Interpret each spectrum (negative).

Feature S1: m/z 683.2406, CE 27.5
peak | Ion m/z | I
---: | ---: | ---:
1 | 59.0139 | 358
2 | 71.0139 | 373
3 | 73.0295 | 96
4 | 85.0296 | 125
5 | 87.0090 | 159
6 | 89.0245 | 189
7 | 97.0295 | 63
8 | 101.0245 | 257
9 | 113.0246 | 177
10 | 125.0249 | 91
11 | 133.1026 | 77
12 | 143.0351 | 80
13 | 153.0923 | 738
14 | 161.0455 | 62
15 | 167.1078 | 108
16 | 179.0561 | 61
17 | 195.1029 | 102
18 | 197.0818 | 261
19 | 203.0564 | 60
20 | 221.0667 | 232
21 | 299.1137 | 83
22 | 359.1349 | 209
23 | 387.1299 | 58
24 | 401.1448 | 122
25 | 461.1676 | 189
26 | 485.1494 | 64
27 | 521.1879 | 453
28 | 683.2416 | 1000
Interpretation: Ion formula C28H43O19-; adduct and structure open.
Peaks:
  59.0139 C2H3O2-
  71.0139 C3H3O2-
  73.0295 C3H5O2-
  85.0296 C4H5O2-
  87.0090 C3H3O3-
  89.0245 C3H5O3-
  97.0295 C5H5O2-
  101.0245 C4H5O3-
  113.0246 C5H5O3-
  125.0249 C6H5O3-
  133.1026 C10H13-
  143.0351 C6H7O4-
  153.0923 C9H13O2-
  161.0455 C6H9O5-
  167.1078 C10H15O2-
  179.0561 C6H11O6-
  195.1029 C11H15O3-
  197.0818 C10H13O4-
  203.0564 C8H11O6-
  221.0667 C8H13O7-
  299.1137 C14H19O7-
  359.1349 C16H23O9-
  387.1299 C17H23O10-
  401.1448 C18H25O10-
  461.1676 C20H29O12-
  521.1879 C22H33O14-
  683.2416 C28H43O19- precursor

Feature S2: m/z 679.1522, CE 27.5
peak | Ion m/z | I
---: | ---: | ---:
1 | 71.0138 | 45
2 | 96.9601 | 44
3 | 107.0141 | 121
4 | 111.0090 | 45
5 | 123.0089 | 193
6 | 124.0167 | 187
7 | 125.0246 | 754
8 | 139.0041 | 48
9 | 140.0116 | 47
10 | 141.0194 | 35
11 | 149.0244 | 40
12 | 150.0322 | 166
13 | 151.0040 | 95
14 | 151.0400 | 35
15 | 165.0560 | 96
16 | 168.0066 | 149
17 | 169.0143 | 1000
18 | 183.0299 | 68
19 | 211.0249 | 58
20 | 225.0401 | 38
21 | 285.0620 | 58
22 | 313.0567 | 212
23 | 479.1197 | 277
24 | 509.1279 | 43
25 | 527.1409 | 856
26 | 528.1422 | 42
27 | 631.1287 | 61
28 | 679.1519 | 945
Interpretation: C30H31O18-; most likely C30H32O18 as [M-H]-. No structure assigned.
Peaks:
  71.0138 C3H3O2-
  111.0090 C5H3O3-
  124.0167 C6H4O3-•
  125.0246 C6H5O3-
  149.0244 C8H5O3-
  150.0322 C8H6O3-•
  165.0560 C9H9O3-
  168.0066 C7H4O5-•
  169.0143 C7H5O5-
  183.0299 C8H7O5-
  211.0249 C9H7O6-
  285.0620 C12H13O8-
  313.0567 C13H13O9-
  479.1197 C22H23O12-
  527.1409 C23H27O14-
  679.1519 C30H31O18- precursor

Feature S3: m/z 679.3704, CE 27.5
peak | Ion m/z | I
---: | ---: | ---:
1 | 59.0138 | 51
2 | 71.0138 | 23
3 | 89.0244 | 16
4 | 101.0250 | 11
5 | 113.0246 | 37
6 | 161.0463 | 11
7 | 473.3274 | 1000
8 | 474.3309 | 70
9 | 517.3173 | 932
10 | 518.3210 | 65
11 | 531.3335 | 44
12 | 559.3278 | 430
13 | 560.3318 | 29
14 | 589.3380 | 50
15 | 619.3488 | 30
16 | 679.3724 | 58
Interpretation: C36H55O12-; most likely C36H56O12 as [M-H]-. No structure assigned. Class: Prenol lipids.
Peaks:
  59.0138 C2H3O2-
  473.3274 C29H45O5-
  517.3173 C30H45O7-
  531.3335 C31H47O7-
  559.3278 C32H47O8-
  589.3380 C33H49O9-
  679.3724 C36H55O12- precursor

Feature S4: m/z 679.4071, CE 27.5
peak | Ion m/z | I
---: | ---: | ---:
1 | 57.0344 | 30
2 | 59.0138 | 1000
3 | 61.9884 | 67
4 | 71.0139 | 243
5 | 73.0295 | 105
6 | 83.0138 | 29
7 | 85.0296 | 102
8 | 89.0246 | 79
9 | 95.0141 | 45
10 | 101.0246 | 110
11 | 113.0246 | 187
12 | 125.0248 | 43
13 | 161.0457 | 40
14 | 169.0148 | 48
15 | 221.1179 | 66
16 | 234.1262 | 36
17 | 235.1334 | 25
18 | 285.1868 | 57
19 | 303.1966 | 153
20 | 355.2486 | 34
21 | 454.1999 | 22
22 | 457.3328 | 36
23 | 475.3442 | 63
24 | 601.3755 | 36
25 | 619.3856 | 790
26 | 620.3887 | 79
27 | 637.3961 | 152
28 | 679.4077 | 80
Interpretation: Ion formula C37H59O11-; adduct and structure open.
Peaks:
  59.0138 C2H3O2-
  71.0139 C3H3O2-
  73.0295 C3H5O2-
  85.0296 C4H5O2-
  89.0246 C3H5O3-
  95.0141 C5H3O2-
  101.0246 C4H5O3-
  113.0246 C5H5O3-
  125.0248 C6H5O3-
  161.0457 C6H9O5-
  169.0148 C7H5O5-
  221.1179 C13H17O3-
  285.1868 C19H25O2-
  303.1966 C19H27O3-
  475.3442 C29H47O5-
  619.3856 C35H55O9-
  637.3961 C35H57O10-
  679.4077 C37H59O11- precursor

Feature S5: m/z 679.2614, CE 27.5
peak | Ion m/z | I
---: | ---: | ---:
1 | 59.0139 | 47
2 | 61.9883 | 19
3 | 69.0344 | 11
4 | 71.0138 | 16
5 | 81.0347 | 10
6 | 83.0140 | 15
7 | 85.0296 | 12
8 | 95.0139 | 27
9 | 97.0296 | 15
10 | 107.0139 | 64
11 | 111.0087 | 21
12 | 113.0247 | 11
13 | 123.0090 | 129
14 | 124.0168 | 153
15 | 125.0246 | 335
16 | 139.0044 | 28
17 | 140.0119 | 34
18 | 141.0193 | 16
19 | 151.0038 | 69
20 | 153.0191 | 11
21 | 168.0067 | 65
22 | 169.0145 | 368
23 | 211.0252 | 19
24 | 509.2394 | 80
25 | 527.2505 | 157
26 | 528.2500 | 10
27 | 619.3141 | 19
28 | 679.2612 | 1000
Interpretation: Ion formula C33H43O15-; adduct and structure open.
Peaks:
  59.0139 C2H3O2-
  71.0138 C3H3O2-
  83.0140 C4H3O2-
  95.0139 C5H3O2-
  97.0296 C5H5O2-
  111.0087 C5H3O3-
  124.0168 C6H4O3-•
  125.0246 C6H5O3-
  141.0193 C6H5O4-
  168.0067 C7H4O5-•
  169.0145 C7H5O5-
  211.0252 C9H7O6-
  509.2394 C26H37O10-
  527.2505 C26H39O11-
  679.2612 C33H43O15- precursor

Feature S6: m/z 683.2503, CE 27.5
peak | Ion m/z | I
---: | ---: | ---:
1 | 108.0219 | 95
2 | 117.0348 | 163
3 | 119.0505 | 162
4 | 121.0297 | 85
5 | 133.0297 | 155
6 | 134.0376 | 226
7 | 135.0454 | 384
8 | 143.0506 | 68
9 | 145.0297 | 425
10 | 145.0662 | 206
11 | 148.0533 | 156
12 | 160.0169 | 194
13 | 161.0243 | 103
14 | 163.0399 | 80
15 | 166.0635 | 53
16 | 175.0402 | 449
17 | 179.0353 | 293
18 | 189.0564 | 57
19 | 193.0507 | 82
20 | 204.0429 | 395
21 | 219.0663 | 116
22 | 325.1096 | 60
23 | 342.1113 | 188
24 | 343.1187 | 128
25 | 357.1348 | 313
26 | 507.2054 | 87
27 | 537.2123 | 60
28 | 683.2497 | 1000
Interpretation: C39H39O11-; most likely C39H40O11 as [M-H]-. No structure assigned.
Peaks:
  108.0219 C6H4O2-•
  117.0348 C8H5O-
  119.0505 C8H7O-
  121.0297 C7H5O2-
  133.0297 C8H5O2-
  134.0376 C8H6O2-•
  135.0454 C8H7O2-
  143.0506 C10H7O-
  145.0297 C9H5O2-
  145.0662 C10H9O-
  148.0533 C9H8O2-•
  161.0243 C9H5O3-
  163.0399 C9H7O3-
  166.0635 C9H10O3-•
  175.0402 C10H7O3-
  179.0353 C9H7O4-
  189.0564 C11H9O3-
  193.0507 C10H9O4-
  204.0429 C11H8O4-•
  219.0663 C12H11O4-
  325.1096 C19H17O5-
  342.1113 C19H18O6-•
  343.1187 C19H19O6-
  357.1348 C20H21O6-
  537.2123 C30H33O9-
  683.2497 C39H39O11- precursor
Possible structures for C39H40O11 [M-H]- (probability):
  COc1cc(C=CC(=O)OCCCc2ccc(OC(COC(=O)C=Cc3ccc(O)cc3)Cc3ccc(O)c(OC)c3)c(OC)c2)ccc1O (in silico) (21%)
  none of these (79%)

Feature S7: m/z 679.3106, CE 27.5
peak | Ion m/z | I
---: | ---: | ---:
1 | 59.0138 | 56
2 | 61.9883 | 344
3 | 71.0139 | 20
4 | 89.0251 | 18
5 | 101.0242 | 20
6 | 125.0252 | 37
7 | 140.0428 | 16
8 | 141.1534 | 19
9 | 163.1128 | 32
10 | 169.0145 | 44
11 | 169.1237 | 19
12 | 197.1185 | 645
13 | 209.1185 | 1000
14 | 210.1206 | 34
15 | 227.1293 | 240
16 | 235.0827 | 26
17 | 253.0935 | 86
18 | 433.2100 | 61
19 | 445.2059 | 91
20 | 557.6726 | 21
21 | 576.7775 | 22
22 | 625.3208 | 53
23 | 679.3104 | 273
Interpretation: Unassigned.

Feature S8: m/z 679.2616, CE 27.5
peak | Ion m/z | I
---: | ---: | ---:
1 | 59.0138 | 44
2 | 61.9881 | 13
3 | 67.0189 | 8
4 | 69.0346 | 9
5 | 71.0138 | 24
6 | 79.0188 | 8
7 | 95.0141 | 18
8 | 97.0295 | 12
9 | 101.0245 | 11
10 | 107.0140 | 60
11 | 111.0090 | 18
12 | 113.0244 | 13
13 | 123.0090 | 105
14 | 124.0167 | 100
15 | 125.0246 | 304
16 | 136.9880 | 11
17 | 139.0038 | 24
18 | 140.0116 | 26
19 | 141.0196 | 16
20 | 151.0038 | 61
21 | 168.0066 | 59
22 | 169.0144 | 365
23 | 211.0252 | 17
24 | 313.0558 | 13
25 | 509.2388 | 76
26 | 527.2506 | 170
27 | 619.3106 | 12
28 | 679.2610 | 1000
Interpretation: Ion formula C33H43O15-; adduct and structure open.
Peaks:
  59.0138 C2H3O2-
  71.0138 C3H3O2-
  95.0141 C5H3O2-
  111.0090 C5H3O3-
  124.0167 C6H4O3-•
  125.0246 C6H5O3-
  141.0196 C6H5O4-
  168.0066 C7H4O5-•
  169.0144 C7H5O5-
  211.0252 C9H7O6-
  509.2388 C26H37O10-
  527.2506 C26H39O11-
  679.2610 C33H43O15- precursor

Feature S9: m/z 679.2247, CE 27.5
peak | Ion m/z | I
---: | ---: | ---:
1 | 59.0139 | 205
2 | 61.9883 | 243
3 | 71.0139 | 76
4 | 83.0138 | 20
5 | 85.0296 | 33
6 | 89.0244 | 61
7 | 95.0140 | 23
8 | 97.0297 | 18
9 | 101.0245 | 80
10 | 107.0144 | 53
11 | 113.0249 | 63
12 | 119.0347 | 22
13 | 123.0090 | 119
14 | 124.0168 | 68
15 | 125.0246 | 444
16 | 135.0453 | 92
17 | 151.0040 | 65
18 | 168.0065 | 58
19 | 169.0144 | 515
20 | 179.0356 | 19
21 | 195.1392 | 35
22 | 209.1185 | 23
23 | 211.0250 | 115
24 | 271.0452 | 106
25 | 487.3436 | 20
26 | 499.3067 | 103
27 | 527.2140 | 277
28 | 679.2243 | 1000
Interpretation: Best ion formula, uncertain: C32H39O16-.
Peaks:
  59.0139 C2H3O2-
  71.0139 C3H3O2-
  85.0296 C4H5O2-
  89.0244 C3H5O3-
  95.0140 C5H3O2-
  101.0245 C4H5O3-
  113.0249 C5H5O3-
  119.0347 C4H7O4-
  124.0168 C6H4O3-•
  125.0246 C6H5O3-
  135.0453 C8H7O2-
  168.0065 C7H4O5-•
  169.0144 C7H5O5-
  195.1392 C12H19O2-
  209.1185 C12H17O3-
  211.0250 C9H7O6-
  271.0452 C11H11O8-
  527.2140 C25H35O12-
  679.2243 C32H39O16- precursor

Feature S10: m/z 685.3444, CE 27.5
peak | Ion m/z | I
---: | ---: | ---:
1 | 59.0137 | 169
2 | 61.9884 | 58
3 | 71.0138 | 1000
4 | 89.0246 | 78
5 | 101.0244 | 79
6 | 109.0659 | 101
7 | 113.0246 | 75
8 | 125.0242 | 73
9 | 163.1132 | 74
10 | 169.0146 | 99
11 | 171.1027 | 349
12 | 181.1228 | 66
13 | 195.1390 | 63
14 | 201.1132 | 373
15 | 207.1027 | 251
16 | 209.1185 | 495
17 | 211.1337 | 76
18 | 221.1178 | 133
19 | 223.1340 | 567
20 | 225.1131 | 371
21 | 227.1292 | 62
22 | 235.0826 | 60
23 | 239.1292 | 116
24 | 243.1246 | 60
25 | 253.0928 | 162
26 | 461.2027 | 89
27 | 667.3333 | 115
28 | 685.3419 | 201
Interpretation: Best ion formula, uncertain: C34H53O14-.
Peaks:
  59.0137 C2H3O2-
  71.0138 C3H3O2-
  89.0246 C3H5O3-
  101.0244 C4H5O3-
  109.0659 C7H9O-
  113.0246 C5H5O3-
  125.0242 C6H5O3-
  163.1132 C11H15O-
  169.0146 C7H5O5-
  171.1027 C9H15O3-
  181.1228 C11H17O2-
  195.1390 C12H19O2-
  201.1132 C10H17O4-
  207.1027 C12H15O3-
  209.1185 C12H17O3-
  211.1337 C12H19O3-
  221.1178 C13H17O3-
  223.1340 C13H19O3-
  225.1131 C12H17O4-
  227.1292 C12H19O4-
  235.0826 C9H15O7-
  239.1292 C13H19O4-
  243.1246 C12H19O5-
  253.0928 C9H17O8-
  461.2027 C21H33O11-
  667.3333 C34H51O13-
  685.3419 C34H53O14- precursor

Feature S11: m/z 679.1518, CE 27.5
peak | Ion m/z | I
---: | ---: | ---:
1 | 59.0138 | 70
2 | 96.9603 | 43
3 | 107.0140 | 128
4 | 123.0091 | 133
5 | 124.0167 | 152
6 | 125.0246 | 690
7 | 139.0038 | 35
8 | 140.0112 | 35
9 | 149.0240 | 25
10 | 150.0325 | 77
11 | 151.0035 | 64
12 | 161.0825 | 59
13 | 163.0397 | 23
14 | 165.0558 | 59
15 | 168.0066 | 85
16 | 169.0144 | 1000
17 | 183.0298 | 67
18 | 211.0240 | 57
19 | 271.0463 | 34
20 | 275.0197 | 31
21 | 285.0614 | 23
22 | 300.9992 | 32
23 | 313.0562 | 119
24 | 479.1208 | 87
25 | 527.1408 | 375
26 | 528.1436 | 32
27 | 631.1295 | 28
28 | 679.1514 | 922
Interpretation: C30H31O18-; most likely C30H32O18 as [M-H]-. No structure assigned.
Peaks:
  59.0138 C2H3O2-
  124.0167 C6H4O3-•
  125.0246 C6H5O3-
  161.0825 C7H13O4-
  165.0558 C9H9O3-
  169.0144 C7H5O5-
  183.0298 C8H7O5-
  313.0562 C13H13O9-
  479.1208 C22H23O12-
  527.1408 C23H27O14-
  679.1514 C30H31O18- precursor

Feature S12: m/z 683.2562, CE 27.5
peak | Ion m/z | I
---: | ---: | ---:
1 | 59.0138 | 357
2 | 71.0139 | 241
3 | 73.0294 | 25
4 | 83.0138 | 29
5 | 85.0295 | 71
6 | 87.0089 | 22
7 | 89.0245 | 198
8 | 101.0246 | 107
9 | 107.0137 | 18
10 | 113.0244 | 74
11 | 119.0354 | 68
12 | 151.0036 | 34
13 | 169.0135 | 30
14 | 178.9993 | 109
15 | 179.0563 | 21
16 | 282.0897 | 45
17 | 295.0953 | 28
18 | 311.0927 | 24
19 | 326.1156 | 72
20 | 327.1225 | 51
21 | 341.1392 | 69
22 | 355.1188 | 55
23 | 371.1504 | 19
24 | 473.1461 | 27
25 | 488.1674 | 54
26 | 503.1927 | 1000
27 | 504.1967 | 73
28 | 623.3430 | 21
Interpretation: C32H43O16-; most likely C32H44O16 as [M-H]-. No structure assigned.
Peaks:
  59.0138 C2H3O2-
  71.0139 C3H3O2-
  85.0295 C4H5O2-
  89.0245 C3H5O3-
  101.0246 C4H5O3-
  113.0244 C5H5O3-
  119.0354 C4H7O4-
  341.1392 C20H21O5-
  355.1188 C20H19O6-
  503.1927 C26H31O10-

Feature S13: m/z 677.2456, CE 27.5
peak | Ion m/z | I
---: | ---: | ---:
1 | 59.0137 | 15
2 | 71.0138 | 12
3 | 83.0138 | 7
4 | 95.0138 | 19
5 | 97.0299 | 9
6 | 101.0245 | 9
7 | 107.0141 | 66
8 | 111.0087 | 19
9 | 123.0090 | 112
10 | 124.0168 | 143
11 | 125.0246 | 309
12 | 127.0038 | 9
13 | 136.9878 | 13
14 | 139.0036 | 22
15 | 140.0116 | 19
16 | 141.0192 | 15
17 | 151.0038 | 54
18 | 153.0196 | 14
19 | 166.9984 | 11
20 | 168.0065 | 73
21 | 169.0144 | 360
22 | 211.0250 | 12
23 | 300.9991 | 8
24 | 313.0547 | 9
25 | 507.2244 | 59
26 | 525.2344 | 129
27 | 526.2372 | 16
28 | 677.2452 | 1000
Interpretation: C33H41O15-; most likely C33H42O15 as [M-H]-. No structure assigned.
Peaks:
  59.0137 C2H3O2-
  95.0138 C5H3O2-
  111.0087 C5H3O3-
  124.0168 C6H4O3-•
  125.0246 C6H5O3-
  141.0192 C6H5O4-
  168.0065 C7H4O5-•
  169.0144 C7H5O5-
  507.2244 C26H35O10-
  525.2344 C26H37O11-
  677.2452 C33H41O15- precursor

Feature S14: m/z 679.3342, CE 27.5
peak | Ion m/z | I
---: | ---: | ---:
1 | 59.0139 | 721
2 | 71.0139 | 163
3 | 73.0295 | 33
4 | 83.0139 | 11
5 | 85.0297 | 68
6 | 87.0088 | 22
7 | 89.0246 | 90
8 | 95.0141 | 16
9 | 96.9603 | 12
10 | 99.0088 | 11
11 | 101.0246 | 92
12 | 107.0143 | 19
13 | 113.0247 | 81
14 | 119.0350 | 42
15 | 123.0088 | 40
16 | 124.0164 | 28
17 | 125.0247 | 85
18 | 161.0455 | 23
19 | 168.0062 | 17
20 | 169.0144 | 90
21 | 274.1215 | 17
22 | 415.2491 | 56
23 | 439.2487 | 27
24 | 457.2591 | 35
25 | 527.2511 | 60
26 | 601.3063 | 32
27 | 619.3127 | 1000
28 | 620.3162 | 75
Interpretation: Ion formula C35H51O13-; adduct and structure open.
Peaks:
  59.0139 C2H3O2-
  71.0139 C3H3O2-
  85.0297 C4H5O2-
  89.0246 C3H5O3-
  101.0246 C4H5O3-
  113.0247 C5H5O3-
  119.0350 C4H7O4-
  125.0247 C6H5O3-
  169.0144 C7H5O5-
  415.2491 C25H35O5-
  527.2511 C26H39O11-
  619.3127 C33H47O11-

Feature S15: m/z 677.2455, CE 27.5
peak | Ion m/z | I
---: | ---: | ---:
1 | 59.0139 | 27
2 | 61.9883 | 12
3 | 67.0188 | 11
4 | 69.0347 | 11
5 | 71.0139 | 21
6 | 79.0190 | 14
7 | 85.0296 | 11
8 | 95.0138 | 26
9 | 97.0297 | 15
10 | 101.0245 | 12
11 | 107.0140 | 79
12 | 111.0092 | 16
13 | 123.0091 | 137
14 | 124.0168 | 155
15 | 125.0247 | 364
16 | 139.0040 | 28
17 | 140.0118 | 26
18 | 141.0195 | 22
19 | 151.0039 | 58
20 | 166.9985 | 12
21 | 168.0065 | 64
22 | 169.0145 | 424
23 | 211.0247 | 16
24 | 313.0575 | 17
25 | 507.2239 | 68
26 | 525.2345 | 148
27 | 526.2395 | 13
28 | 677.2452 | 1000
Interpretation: C33H41O15-; most likely C33H42O15 as [M-H]-. No structure assigned.
Peaks:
  59.0139 C2H3O2-
  71.0139 C3H3O2-
  95.0138 C5H3O2-
  124.0168 C6H4O3-•
  125.0247 C6H5O3-
  141.0195 C6H5O4-
  168.0065 C7H4O5-•
  169.0145 C7H5O5-
  313.0575 C13H13O9-
  507.2239 C26H35O10-
  525.2345 C26H37O11-
  677.2452 C33H41O15- precursor

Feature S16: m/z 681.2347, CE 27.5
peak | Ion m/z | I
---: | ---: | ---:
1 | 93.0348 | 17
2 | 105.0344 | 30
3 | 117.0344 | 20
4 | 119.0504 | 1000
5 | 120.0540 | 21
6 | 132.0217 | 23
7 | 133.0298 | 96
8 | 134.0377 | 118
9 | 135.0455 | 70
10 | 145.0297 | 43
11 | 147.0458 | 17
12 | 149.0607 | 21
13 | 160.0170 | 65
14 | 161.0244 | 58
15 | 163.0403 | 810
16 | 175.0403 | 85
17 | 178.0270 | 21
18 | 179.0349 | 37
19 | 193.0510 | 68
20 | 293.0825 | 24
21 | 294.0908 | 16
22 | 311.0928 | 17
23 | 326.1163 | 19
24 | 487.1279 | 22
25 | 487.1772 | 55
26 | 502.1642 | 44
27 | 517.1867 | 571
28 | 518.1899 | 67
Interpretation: Ion formula C39H37O11-; adduct and structure open.
Peaks:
  119.0504 C8H7O-
  133.0298 C8H5O2-
  134.0377 C8H6O2-•
  135.0455 C8H7O2-
  145.0297 C9H5O2-
  161.0244 C9H5O3-
  163.0403 C9H7O3-
  175.0403 C10H7O3-
  193.0510 C10H9O4-
  487.1772 C29H27O7-
  517.1867 C30H29O8-

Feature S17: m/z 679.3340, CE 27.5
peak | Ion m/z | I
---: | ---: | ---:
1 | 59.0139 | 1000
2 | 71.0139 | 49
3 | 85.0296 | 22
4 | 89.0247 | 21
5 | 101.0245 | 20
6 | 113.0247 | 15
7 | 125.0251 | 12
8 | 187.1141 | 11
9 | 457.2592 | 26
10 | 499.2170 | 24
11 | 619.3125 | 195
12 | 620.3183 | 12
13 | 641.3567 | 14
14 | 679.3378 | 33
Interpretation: Ion formula C35H51O13-; adduct and structure open.
Peaks:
  59.0139 C2H3O2-
  71.0139 C3H3O2-
  619.3125 C33H47O11-
  679.3378 C35H51O13- precursor

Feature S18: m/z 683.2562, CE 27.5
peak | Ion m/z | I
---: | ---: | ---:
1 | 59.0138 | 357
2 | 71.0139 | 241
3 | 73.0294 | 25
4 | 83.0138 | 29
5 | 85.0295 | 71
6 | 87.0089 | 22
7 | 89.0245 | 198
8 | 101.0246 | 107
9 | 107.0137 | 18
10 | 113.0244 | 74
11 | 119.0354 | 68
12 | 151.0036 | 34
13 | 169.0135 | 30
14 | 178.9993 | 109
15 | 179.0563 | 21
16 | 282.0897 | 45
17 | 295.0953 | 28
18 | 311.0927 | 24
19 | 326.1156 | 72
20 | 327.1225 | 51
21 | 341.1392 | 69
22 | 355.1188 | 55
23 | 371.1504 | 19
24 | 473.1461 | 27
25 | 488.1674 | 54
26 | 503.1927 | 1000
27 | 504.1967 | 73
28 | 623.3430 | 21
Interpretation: C32H43O16-; most likely C32H44O16 as [M-H]-. No structure assigned.
Peaks:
  59.0138 C2H3O2-
  71.0139 C3H3O2-
  85.0295 C4H5O2-
  89.0245 C3H5O3-
  101.0246 C4H5O3-
  113.0244 C5H5O3-
  119.0354 C4H7O4-
  341.1392 C20H21O5-
  355.1188 C20H19O6-
  503.1927 C26H31O10-

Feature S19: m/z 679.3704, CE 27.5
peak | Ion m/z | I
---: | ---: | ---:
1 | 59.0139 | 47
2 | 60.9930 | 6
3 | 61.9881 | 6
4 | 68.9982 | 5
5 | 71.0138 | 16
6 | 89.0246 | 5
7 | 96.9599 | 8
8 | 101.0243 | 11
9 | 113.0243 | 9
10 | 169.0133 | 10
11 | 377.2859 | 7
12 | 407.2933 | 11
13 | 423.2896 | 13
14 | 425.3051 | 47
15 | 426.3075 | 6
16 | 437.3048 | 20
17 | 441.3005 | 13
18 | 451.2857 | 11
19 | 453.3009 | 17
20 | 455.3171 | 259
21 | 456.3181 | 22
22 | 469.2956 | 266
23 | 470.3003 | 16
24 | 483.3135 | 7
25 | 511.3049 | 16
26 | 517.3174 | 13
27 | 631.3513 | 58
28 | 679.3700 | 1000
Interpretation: C36H55O12-; most likely C36H56O12 as [M-H]-. No structure assigned. Class: Prenol lipids.
Peaks:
  59.0139 C2H3O2-
  71.0138 C3H3O2-
  101.0243 C4H5O3-
  423.2896 C28H39O3-
  425.3051 C28H41O3-
  441.3005 C28H41O4-
  451.2857 C29H39O4-
  453.3009 C29H41O4-
  455.3171 C29H43O4-
  469.2956 C29H41O5-
  517.3174 C30H45O7-
  631.3513 C35H51O10-
  679.3700 C36H55O12- precursor

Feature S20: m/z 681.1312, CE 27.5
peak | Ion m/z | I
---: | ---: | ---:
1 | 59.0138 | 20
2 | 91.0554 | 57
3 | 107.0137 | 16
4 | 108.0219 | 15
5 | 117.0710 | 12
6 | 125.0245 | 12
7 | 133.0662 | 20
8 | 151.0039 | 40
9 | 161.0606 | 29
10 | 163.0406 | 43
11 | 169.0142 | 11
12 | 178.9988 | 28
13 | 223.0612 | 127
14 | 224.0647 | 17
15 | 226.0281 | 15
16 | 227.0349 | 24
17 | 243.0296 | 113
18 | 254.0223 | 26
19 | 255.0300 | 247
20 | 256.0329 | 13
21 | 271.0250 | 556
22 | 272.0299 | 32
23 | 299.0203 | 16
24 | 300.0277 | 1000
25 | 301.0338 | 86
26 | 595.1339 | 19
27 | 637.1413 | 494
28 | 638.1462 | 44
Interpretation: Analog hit: Quercetin 3-O-malonylglucoside | O=C(O)CC(=O)OCC1OC(Oc2c(-c3ccc(O)c(O)c3)oc3cc(O)cc(O)c3c2=O)C(O)C(O)C1O | [M-H]- | delta +132.0423 | +C5H8O4. (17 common, 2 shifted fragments) Formula C29H30O19, [M-H]-. The scaffold is a hypothesis. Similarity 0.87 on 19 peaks.
Peaks:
  169.0142 C7H5O5-
  227.0349 C13H7O4-
  243.0296 C13H7O5-
  300.0277 C15H8O7-•
  637.1413 C28H29O17-

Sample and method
Source given for the study: Stachyurus yunnanensis
Acquired on: Q Exactive
Title: Reference metabolome of Stachyurus yunnanensis, several tissues, redundant spectra removed
